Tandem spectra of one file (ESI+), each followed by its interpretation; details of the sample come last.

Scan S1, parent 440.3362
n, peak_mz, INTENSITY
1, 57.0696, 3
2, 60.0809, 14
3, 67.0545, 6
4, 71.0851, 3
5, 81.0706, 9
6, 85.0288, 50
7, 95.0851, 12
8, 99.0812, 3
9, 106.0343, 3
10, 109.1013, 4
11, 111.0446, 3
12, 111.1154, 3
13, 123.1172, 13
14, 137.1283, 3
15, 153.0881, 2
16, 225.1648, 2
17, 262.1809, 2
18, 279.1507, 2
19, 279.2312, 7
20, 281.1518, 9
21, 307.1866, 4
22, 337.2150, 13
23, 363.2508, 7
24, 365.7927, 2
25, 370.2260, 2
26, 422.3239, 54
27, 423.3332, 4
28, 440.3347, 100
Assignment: Level 3: CAR 18:2;O | C25H45NO5 | [M+H]+.
Annotated peaks: 57.0696: C4H9+; 60.0809: C3H10N+; 67.0545: C5H7+; 71.0851: C5H11+; 81.0706: C6H9+; 85.0288: C4H5O2+; 95.0851: C7H11+; 99.0812: C6H11O+; 109.1013: C8H13+; 111.0446: C6H7O2+; 123.1172: C9H15+; 279.2312: C18H31O2+ (C7H15NO3 lost); 363.2508: C22H35O4+ (C3H11NO lost); 422.3239: C25H44NO4+ (H2O lost); 440.3347: precursor

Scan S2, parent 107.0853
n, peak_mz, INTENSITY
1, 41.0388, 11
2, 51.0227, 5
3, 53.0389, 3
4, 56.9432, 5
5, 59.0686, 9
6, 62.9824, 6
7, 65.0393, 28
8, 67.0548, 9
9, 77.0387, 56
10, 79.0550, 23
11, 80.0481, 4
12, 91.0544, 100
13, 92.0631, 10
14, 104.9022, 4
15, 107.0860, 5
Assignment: Composition C8H11+; not identified further. Confidence 1.00.
Annotated peaks: 41.0388: C3H5+ (C5H6 lost); 51.0227: C4H3+ (C4H8 lost); 65.0393: C5H5+ (C3H6 lost); 67.0548: C5H7+ (C3H4 lost); 77.0387: C6H5+ (C2H6 lost); 79.0550: C6H7+ (C2H4 lost); 91.0544: C7H7+ (CH4 lost); 107.0860: precursor

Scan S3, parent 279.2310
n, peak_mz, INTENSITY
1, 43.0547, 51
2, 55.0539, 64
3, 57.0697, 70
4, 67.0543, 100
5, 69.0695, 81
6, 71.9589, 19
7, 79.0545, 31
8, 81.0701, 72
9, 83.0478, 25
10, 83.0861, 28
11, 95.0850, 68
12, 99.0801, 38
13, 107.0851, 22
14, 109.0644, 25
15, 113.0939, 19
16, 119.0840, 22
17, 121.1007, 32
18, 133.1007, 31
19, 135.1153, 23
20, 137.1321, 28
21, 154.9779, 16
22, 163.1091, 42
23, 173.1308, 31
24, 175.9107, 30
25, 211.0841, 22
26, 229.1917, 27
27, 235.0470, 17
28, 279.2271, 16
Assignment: Composition C18H31O2+; not identified further. Confidence 1.00.
Annotated peaks: 43.0547: C3H7+; 55.0539: C4H7+; 57.0697: C4H9+; 67.0543: C5H7+; 69.0695: C5H9+; 79.0545: C6H7+; 81.0701: C6H9+ (C12H22O2 lost); 83.0861: C6H11+ (C12H20O2 lost); 95.0850: C7H11+ (C11H20O2 lost); 99.0801: C6H11O+ (C12H20O lost); 107.0851: C8H11+ (C10H20O2 lost); 109.0644: C7H9O+ (C11H22O lost); 121.1007: C9H13+ (C9H18O2 lost); 133.1007: C10H13+ (C8H18O2 lost); 137.1321: C10H17+ (C8H14O2 lost)

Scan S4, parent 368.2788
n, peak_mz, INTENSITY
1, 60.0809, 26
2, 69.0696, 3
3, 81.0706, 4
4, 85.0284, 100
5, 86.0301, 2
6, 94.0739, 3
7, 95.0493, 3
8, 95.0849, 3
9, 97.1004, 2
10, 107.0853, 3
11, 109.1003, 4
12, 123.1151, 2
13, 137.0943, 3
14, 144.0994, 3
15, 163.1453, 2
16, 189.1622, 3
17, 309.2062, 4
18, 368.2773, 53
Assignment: Lipid: CAR 14:2 (C21H37NO4, [M+H]+).
Annotated peaks: 60.0809: C3H10N+; 85.0284: C4H5O2+; 309.2062: C18H29O4+ (C3H9N lost); 368.2773: precursor

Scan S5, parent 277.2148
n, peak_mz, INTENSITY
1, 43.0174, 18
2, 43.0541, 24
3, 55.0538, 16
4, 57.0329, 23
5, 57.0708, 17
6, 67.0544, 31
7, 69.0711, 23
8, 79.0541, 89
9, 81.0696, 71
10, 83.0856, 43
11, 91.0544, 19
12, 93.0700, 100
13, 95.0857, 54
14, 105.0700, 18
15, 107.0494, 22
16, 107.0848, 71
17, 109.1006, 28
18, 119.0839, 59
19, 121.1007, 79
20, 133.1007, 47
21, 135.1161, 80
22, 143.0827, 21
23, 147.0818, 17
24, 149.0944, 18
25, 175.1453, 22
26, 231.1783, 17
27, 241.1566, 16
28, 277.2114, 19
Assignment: Composition C18H29O2+; not identified further. Confidence 1.00.
Annotated peaks: 43.0174: C2H3O+; 43.0541: C3H7+; 55.0538: C4H7+; 57.0329: C3H5O+; 67.0544: C5H7+; 79.0541: C6H7+ (C12H22O2 lost); 81.0696: C6H9+ (C12H20O2 lost); 83.0856: C6H11+ (C12H18O2 lost); 91.0544: C7H7+ (C11H22O2 lost); 93.0700: C7H9+ (C11H20O2 lost); 95.0857: C7H11+ (C11H18O2 lost); 105.0700: C8H9+ (C10H20O2 lost); 107.0494: C7H7O+ (C11H22O lost); 107.0848: C8H11+ (C10H18O2 lost); 109.1006: C8H13+ (C10H16O2 lost); 121.1007: C9H13+ (C9H16O2 lost); 133.1007: C10H13+ (C8H16O2 lost); 135.1161: C10H15+ (C8H14O2 lost)

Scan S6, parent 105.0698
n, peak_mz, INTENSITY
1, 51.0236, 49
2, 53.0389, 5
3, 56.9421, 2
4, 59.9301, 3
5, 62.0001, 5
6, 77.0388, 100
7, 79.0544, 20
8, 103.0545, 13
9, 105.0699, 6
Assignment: Composition C8H9+; not identified further. Confidence 1.00.
Annotated peaks: 51.0236: C4H3+ (C4H6 lost); 53.0389: C4H5+ (C4H4 lost); 77.0388: C6H5+ (C2H4 lost); 79.0544: C6H7+ (C2H2 lost); 105.0699: precursor

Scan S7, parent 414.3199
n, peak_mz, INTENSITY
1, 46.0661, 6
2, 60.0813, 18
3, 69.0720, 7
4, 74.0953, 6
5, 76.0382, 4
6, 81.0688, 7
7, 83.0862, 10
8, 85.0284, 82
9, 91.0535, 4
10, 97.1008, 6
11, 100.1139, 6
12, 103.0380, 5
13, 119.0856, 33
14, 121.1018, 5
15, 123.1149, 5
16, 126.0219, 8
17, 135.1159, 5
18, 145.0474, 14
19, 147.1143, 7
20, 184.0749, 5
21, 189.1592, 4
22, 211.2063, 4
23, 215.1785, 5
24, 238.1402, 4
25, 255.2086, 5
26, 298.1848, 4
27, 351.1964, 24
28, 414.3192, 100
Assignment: Fragments are those of a acylcarnitine. Mass fits CAR 16:1;O, C23H43NO5, as [M+H]+.
Annotated peaks: 60.0813: C3H10N+; 74.0953: C4H12N+; 76.0382: C2H6NO2+; 81.0688: C6H9+; 83.0862: C6H11+; 85.0284: C4H5O2+; 91.0535: C7H7+; 97.1008: C7H13+; 103.0380: C4H7O3+; 119.0856: C9H11+; 121.1018: C9H13+; 135.1159: C10H15+; 215.1785: C16H23+ (C7H21NO5 lost); 414.3192: precursor

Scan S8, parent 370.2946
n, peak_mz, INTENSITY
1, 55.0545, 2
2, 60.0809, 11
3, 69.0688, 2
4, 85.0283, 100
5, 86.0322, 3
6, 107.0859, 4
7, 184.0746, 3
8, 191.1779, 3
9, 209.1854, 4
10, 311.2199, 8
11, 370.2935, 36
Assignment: [M+H]+ of CAR 14:1, C21H39NO4 (rule-based lipid annotation).
Annotated peaks: 60.0809: C3H10N+; 85.0283: C4H5O2+; 107.0859: C8H11+; 311.2199: C18H31O4+ (C3H9N lost); 370.2935: precursor

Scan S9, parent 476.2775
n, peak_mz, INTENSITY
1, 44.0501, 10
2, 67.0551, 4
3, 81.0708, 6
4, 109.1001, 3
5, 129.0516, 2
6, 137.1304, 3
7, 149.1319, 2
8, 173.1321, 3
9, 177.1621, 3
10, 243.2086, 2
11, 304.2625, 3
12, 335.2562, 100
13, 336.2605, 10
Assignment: Lipid: LPE 18:3 (C23H42NO7P, [M+H]+).
Annotated peaks: 44.0501: C2H6N+; 335.2562: C21H35O3+ (C2H8NO4P lost)

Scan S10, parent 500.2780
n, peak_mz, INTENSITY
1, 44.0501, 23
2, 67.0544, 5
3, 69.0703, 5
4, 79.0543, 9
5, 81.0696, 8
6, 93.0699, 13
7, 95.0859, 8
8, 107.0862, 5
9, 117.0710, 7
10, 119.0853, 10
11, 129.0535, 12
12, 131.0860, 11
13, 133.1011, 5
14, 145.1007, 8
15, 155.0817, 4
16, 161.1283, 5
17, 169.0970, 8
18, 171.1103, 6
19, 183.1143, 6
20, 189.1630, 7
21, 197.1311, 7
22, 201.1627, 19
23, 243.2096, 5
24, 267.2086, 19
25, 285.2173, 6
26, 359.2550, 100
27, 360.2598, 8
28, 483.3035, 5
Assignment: Lipid: LPE 20:5 (C25H42NO7P, [M+H]+).
Annotated peaks: 44.0501: C2H6N+; 67.0544: C5H7+; 69.0703: C5H9+; 79.0543: C6H7+; 81.0696: C6H9+; 93.0699: C7H9+; 95.0859: C7H11+; 107.0862: C8H11+; 119.0853: C9H11+; 129.0535: C6H9O3+; 131.0860: C10H11+; 133.1011: C10H13+; 145.1007: C11H13+; 183.1143: C7H20O3P+; 189.1630: C14H21+; 197.1311: C15H17+; 201.1627: C15H21+; 243.2096: C18H27+; 267.2086: C13H32O3P+

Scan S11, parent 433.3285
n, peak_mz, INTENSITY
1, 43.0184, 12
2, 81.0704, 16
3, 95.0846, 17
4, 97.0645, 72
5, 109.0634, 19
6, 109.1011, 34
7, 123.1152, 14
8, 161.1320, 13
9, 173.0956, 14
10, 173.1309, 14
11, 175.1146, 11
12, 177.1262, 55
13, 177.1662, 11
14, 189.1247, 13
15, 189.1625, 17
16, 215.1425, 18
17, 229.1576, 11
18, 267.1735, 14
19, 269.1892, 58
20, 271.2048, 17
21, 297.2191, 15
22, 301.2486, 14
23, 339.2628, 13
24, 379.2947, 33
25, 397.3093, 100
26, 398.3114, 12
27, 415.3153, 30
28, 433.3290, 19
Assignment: Composition C27H45O4+; not identified further. Confidence 0.99.
Annotated peaks: 43.0184: C2H3O+; 81.0704: C6H9+; 95.0846: C7H11+; 97.0645: C6H9O+; 109.1011: C8H13+; 161.1320: C12H17+; 173.0956: C12H13O+; 177.1262: C12H17O+; 189.1625: C14H21+; 215.1425: C15H19O+; 229.1576: C16H21O+; 271.2048: C19H27O+ (C8H18O3 lost); 397.3093: C27H41O2+ (2 H2O lost); 433.3290: precursor

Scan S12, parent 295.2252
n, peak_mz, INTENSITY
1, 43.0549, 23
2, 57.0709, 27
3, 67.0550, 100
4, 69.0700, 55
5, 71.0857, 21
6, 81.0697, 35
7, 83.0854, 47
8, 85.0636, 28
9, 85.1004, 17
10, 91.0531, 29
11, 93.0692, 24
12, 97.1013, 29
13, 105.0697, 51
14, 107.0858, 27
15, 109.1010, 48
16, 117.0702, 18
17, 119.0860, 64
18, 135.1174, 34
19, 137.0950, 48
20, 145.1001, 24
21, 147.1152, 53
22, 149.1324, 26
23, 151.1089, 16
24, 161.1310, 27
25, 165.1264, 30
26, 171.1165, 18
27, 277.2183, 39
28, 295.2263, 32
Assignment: Composition C18H31O3+; not identified further. Confidence 0.93.
Annotated peaks: 43.0549: C3H7+; 67.0550: C5H7+; 69.0700: C5H9+; 71.0857: C5H11+; 81.0697: C6H9+; 83.0854: C6H11+; 85.0636: C5H9O+; 85.1004: C6H13+; 91.0531: C7H7+; 93.0692: C7H9+; 97.1013: C7H13+ (C11H18O3 lost); 105.0697: C8H9+ (C10H22O3 lost); 107.0858: C8H11+ (C10H20O3 lost); 109.1010: C8H13+ (C10H18O3 lost); 117.0702: C9H9+ (C9H22O3 lost); 119.0860: C9H11+ (C9H20O3 lost); 135.1174: C10H15+ (C8H16O3 lost); 137.0950: C9H13O+ (C9H18O2 lost); 145.1001: C11H13+ (C7H18O3 lost); 149.1324: C11H17+ (C7H14O3 lost); 165.1264: C11H17O+ (C7H14O2 lost); 295.2263: precursor

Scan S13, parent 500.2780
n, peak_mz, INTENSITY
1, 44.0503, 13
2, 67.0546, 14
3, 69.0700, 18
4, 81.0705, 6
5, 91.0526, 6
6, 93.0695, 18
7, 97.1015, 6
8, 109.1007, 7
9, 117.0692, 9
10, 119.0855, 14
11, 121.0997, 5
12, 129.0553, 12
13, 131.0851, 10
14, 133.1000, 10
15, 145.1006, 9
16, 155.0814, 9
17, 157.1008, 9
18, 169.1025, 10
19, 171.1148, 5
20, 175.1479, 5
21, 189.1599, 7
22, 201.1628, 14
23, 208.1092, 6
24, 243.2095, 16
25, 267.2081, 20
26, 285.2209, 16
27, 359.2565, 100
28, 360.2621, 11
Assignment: Level 3: LPE 20:5 | C25H42NO7P | [M+H]+.
Annotated peaks: 44.0503: C2H6N+; 67.0546: C5H7+; 69.0700: C5H9+; 81.0705: C6H9+; 93.0695: C7H9+; 97.1015: C7H13+; 109.1007: C8H13+; 117.0692: C9H9+; 119.0855: C9H11+; 129.0553: C6H9O3+; 131.0851: C10H11+; 133.1000: C10H13+; 145.1006: C11H13+; 157.1008: C12H13+; 175.1479: C13H19+; 201.1628: C15H21+; 208.1092: C8H19NO3P+; 243.2095: C18H27+; 267.2081: C13H32O3P+; 285.2209: C20H29O+; 359.2565: C23H35O3+ (C2H8NO4P lost)

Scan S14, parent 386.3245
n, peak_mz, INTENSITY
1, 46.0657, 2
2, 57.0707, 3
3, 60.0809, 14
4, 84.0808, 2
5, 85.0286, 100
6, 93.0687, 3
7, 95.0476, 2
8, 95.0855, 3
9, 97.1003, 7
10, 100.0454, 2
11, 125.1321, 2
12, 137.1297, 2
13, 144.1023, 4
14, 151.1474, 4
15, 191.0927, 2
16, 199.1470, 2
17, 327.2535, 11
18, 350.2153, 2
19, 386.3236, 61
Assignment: Level 3: CAR 15:0 | C22H43NO4 | [M+H]+.
Annotated peaks: 60.0809: C3H10N+; 85.0286: C4H5O2+; 97.1003: C7H13+; 144.1023: C7H14NO2+; 151.1474: C11H19+; 327.2535: C19H35O4+ (C3H9N lost); 386.3236: precursor

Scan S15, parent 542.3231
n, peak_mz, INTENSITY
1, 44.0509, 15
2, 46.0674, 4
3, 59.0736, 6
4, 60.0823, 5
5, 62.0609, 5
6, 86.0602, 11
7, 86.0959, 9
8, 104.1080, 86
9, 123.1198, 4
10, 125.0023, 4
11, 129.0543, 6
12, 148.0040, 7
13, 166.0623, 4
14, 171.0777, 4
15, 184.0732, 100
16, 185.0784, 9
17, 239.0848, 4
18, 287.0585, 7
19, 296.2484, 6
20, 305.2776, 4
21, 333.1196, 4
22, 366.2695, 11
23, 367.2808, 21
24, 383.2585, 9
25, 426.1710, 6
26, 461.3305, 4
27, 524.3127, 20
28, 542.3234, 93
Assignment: lysophosphatidylcholine; LPC 20:5; C28H48NO7P; [M+H]+.
Annotated peaks: 62.0609: C2H8NO+; 86.0602: C4H8NO+; 86.0959: C5H12N+; 129.0543: C6H9O3+; 166.0623: C5H13NO3P+; 184.0732: C5H15NO4P+; 383.2585: C25H35O3+ (C3H14NO4P lost); 524.3127: C28H47NO6P+ (H2O lost); 542.3234: precursor

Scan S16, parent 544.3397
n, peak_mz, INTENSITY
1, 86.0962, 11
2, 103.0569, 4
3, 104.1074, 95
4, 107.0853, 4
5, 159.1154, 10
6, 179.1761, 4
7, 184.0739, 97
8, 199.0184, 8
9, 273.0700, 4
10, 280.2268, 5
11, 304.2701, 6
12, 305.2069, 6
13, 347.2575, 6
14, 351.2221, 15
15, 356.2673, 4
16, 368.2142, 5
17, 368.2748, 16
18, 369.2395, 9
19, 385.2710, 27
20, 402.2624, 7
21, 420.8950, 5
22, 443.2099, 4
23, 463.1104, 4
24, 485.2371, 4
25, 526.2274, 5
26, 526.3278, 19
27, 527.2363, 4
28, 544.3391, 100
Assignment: Fragments are those of a lysophosphatidylcholine. Mass fits LPC 20:4, C28H50NO7P, as [M+H]+. The chain is known only by its carbons and double bonds.
Annotated peaks: 86.0962: C5H12N+; 104.1074: C5H14NO+; 184.0739: C5H15NO4P+; 280.2268: C17H30NO2+; 347.2575: C22H35O3+ (C6H16NO4P lost); 369.2395: C17H38O6P+ (C11H13NO lost); 385.2710: C18H42O6P+ (C10H9NO lost); 526.3278: C28H49NO6P+ (H2O lost); 544.3391: precursor

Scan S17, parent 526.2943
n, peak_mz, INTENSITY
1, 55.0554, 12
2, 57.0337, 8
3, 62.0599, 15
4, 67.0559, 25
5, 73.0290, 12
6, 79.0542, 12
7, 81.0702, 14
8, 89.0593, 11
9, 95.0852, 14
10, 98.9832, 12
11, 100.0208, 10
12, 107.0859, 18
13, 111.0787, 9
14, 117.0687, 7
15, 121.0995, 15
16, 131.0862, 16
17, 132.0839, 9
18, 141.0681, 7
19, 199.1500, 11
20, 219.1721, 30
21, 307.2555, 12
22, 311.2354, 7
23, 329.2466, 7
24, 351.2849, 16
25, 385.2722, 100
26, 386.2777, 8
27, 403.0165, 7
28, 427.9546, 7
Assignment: LPE 22:6, C27H44NO7P, [M+H]+; lysophosphatidylethanolamine by its class-specific fragments.
Annotated peaks: 57.0337: C3H5O+; 62.0599: C2H8NO+; 73.0290: C3H5O2+; 79.0542: C6H7+; 81.0702: C6H9+; 95.0852: C7H11+; 98.9832: H4O4P+; 107.0859: C8H11+; 117.0687: C9H9+; 131.0862: C10H11+; 141.0681: C4H14O3P+; 311.2354: C22H31O+; 329.2466: C22H33O2+ (C5H12NO5P lost); 385.2722: C25H37O3+ (C2H8NO4P lost)

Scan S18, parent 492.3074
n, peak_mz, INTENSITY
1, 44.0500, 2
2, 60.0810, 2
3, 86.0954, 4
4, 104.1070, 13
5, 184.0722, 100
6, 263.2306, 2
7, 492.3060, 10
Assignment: Level 3: LPC 16:2 | C24H46NO7P | [M+H]+. Double-bond position and branching are not determined.
Annotated peaks: 104.1070: C5H14NO+; 184.0722: C5H15NO4P+; 492.3060: precursor

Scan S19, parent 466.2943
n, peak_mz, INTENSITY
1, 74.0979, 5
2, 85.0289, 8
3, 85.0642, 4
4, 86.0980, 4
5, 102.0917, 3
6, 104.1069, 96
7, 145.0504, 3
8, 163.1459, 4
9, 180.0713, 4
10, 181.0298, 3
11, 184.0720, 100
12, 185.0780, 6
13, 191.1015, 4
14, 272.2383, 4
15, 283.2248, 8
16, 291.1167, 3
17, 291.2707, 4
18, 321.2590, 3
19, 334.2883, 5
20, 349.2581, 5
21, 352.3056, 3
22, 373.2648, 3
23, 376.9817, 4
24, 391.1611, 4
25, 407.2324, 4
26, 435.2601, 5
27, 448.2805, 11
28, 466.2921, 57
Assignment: LPC 14:1, C22H44NO7P, [M+H]+; lysophosphatidylcholine by its class-specific fragments.
Annotated peaks: 85.0289: C4H5O2+; 104.1069: C5H14NO+; 184.0720: C5H15NO4P+; 448.2805: C22H43NO6P+ (H2O lost); 466.2921: precursor

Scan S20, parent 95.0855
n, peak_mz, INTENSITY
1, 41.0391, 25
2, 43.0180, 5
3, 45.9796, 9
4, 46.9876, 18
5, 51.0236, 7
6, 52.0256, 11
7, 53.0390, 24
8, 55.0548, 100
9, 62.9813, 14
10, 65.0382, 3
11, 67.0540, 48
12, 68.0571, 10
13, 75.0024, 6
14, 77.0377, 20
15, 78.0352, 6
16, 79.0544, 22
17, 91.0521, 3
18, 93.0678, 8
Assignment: Composition C7H11+; not identified further. Confidence 1.00.
Annotated peaks: 41.0391: C3H5+ (C4H6 lost); 51.0236: C4H3+ (C3H8 lost); 53.0390: C4H5+ (C3H6 lost); 55.0548: C4H7+ (C3H4 lost); 67.0540: C5H7+ (C2H4 lost); 79.0544: C6H7+ (CH4 lost)

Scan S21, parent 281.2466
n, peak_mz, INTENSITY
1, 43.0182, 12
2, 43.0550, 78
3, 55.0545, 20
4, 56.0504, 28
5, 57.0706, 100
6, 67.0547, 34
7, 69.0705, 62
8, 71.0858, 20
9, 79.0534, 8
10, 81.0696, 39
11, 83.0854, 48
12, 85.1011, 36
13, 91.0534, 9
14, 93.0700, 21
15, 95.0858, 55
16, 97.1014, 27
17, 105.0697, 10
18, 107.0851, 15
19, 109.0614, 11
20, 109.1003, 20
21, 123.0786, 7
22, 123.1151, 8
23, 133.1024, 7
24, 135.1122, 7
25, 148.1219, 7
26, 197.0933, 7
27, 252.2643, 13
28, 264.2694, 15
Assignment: Composition C18H33O2+; not identified further. Confidence 1.00.
Structure candidates for C18H34O3 [M+H-H2O]+, most likely first: 0.30 10-Oxooctadecanoic acid, CCCCCCCCC(=O)CCCCCCCCC(=O)O; 0.03 FA 18:1+1O, CCCCCCCCC1OC1CCCCCCCC(=O)O; 0.67 not listed
Annotated peaks: 43.0182: C2H3O+; 43.0550: C3H7+; 55.0545: C4H7+; 57.0706: C4H9+; 67.0547: C5H7+; 69.0705: C5H9+; 71.0858: C5H11+; 79.0534: C6H7+; 81.0696: C6H9+; 83.0854: C6H11+ (C12H22O2 lost); 85.1011: C6H13+ (C12H20O2 lost); 91.0534: C7H7+ (C11H26O2 lost); 93.0700: C7H9+ (C11H24O2 lost); 95.0858: C7H11+ (C11H22O2 lost); 97.1014: C7H13+ (C11H20O2 lost); 105.0697: C8H9+ (C10H24O2 lost); 107.0851: C8H11+ (C10H22O2 lost); 109.1003: C8H13+ (C10H20O2 lost)

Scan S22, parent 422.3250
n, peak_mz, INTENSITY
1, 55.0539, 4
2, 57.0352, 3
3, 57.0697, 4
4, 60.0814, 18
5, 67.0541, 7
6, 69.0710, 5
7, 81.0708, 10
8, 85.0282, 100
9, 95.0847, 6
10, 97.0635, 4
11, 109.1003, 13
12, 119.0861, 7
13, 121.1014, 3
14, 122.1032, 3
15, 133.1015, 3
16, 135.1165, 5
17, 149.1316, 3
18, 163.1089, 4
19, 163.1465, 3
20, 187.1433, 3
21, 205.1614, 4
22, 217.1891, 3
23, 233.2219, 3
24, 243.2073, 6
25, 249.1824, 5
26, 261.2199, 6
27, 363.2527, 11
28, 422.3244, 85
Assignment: CAR 18:3, C25H43NO4, [M+H]+; acylcarnitine by its class-specific fragments.
Annotated peaks: 57.0697: C4H9+; 60.0814: C3H10N+; 67.0541: C5H7+; 85.0282: C4H5O2+; 95.0847: C7H11+; 109.1003: C8H13+; 119.0861: C9H11+; 135.1165: C10H15+; 261.2199: C18H29O+ (C7H15NO3 lost); 363.2527: C22H35O4+ (C3H9N lost); 422.3244: precursor

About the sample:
Sample origin: Homo sapiens
MS platform: 6545 Q-TOF LC/MS
Title: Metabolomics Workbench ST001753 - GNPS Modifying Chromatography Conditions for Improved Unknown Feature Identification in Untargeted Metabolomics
